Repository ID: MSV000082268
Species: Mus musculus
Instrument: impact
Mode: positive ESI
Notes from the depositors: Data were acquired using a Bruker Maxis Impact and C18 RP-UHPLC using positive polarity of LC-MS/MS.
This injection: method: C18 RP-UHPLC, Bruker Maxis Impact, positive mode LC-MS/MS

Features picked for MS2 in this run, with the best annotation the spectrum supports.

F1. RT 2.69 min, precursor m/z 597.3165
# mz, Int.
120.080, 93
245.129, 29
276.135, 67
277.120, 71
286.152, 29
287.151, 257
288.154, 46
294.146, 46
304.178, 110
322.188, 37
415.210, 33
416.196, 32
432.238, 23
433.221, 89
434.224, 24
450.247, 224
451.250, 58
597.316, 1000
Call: Ion C29H41N8O6+, likely [M+H]+ of C29H40N8O6; structure open. Class: Polypeptides.
Assigned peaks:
- 120.080 = C8H10N+
- 416.196 = C25H26N3O3+
- 597.316 = precursor
Candidates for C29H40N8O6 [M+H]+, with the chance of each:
- N=C(N)NCCCC(NC(=O)C(N)Cc1ccccc1)C(=O)NC(CCC(N)=O)C(=O)NC(Cc1ccccc1)C(=O)O (in silico): 0.23
- other: 0.77

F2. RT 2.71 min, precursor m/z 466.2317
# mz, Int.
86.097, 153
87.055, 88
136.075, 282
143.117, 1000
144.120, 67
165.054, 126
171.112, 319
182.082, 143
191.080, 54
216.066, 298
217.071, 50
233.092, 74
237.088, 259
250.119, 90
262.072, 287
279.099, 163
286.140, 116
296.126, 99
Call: Ion C21H32N5O7+, likely [M+H]+ of C21H31N5O7; structure open. Class: Polypeptides.
Assigned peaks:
- 86.097 = C5H12N+
- 87.055 = C3H7N2O+
- 136.075 = C8H10NO+
- 143.117 = C7H15N2O+
- 165.054 = C9H9O3+
- 171.112 = C8H15N2O2+
- 182.082 = C9H12NO3+
- 191.080 = C10H11N2O2+
- 216.066 = C12H10NO3+
- 233.092 = C12H13N2O3+
- 237.088 = C11H13N2O4+
- 250.119 = C12H16N3O3+
- 262.072 = C13H12NO5+
- 286.140 = C12H20N3O5+
- 296.126 = C18H18NO3+
Candidates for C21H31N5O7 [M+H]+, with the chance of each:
- CC(C)CC(NC(=O)CN)C(=O)NC(CC(N)=O)C(=O)NC(Cc1ccc(O)cc1)C(=O)O (in silico): 0.17
- CCC(C)C(NC(=O)CN)C(=O)NC(CC(N)=O)C(=O)NC(Cc1ccc(O)cc1)C(=O)O (in silico): 0.03
- other: 0.80

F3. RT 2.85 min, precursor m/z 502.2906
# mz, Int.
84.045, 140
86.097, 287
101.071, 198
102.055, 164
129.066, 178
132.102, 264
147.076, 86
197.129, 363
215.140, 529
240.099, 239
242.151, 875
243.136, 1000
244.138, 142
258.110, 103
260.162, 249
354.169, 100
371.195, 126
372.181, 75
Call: The ion is C22H40N5O8+.
Assigned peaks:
- 84.045 = C4H6NO+
- 86.097 = C5H12N+
- 101.071 = C4H9N2O+
- 102.055 = C4H8NO2+
- 129.066 = C5H9N2O2+
- 132.102 = C6H14NO2+
- 147.076 = C5H11N2O3+
- 197.129 = C10H17N2O2+
- 215.140 = C10H19N2O3+
- 371.195 = C21H27N2O4+

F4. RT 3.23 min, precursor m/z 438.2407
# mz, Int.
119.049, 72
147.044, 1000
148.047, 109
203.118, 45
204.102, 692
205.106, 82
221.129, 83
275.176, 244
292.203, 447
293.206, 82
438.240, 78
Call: [M+H]+, C25H31N3O4, O=C(C=Cc1ccc(O)cc1)NCCCCNCCCNC(=O)C=Cc1ccc(O)cc1, Dicoumaroyl Spermidine [level 2].
Assigned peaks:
- 119.049 = C8H7O+ from *C=Cc1ccc(O)cc1
- 147.044 = C9H7O2+ coumaroyl acylium
- 203.118 = C12H15N2O+
- 204.102 = C12H14NO2+ from *CCCNC(=O)C=Cc1ccc(O)cc1
- 221.129 = C12H17N2O2+ from *NCCCNC(=O)C=Cc1ccc(O)cc1
- 438.240 = precursor

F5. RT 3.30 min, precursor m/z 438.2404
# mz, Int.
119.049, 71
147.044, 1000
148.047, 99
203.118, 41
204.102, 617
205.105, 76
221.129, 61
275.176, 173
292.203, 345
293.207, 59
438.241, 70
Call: Dicoumaroyl Spermidine, C25H31N3O4, [M+H]+, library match (level 2). SMILES O=C(C=Cc1ccc(O)cc1)NCCCCNCCCNC(=O)C=Cc1ccc(O)cc1. Belongs to Benzenoids / Benzene and substituted derivatives.
Assigned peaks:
- 119.049 = C8H7O+ from *C=Cc1ccc(O)cc1
- 147.044 = C9H7O2+ coumaroyl acylium
- 203.118 = C12H15N2O+
- 204.102 = C12H14NO2+ from *CCCNC(=O)C=Cc1ccc(O)cc1
- 221.129 = C12H17N2O2+ from *NCCCNC(=O)C=Cc1ccc(O)cc1
- 438.241 = precursor

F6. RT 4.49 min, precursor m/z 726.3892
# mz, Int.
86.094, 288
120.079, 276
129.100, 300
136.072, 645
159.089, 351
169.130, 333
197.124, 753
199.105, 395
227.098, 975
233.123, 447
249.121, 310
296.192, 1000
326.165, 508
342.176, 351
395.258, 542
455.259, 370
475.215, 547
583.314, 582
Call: Ion C39H49FN9O4+; neutral C39H48FN9O4, RDBE 20; structure open.
Assigned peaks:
- 120.079 = C8H10N+

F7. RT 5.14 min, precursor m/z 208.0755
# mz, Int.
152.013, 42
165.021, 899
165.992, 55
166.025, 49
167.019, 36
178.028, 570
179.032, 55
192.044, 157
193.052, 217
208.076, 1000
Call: Formula only (level 4): C14H9NO, [M+H]+.

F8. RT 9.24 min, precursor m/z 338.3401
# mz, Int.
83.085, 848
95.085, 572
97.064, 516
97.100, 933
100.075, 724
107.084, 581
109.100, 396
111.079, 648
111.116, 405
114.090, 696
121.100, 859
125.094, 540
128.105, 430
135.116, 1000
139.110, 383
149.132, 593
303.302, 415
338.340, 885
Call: Ion formula probably C22H44NO+.
Assigned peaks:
- 83.085 = C6H11+
- 95.085 = C7H11+
- 97.064 = C6H9O+
- 97.100 = C7H13+
- 100.075 = C5H10NO+
- 107.084 = C8H11+
- 109.100 = C8H13+
- 111.079 = C7H11O+
- 111.116 = C8H15+
- 114.090 = C6H12NO+
- 121.100 = C9H13+
- 125.094 = C8H13O+
- 128.105 = C7H14NO+
- 135.116 = C10H15+
- 139.110 = C9H15O+
- 149.132 = C11H17+
- 303.302 = C22H39+ (loss of H2O + NH3)
- 338.340 = precursor
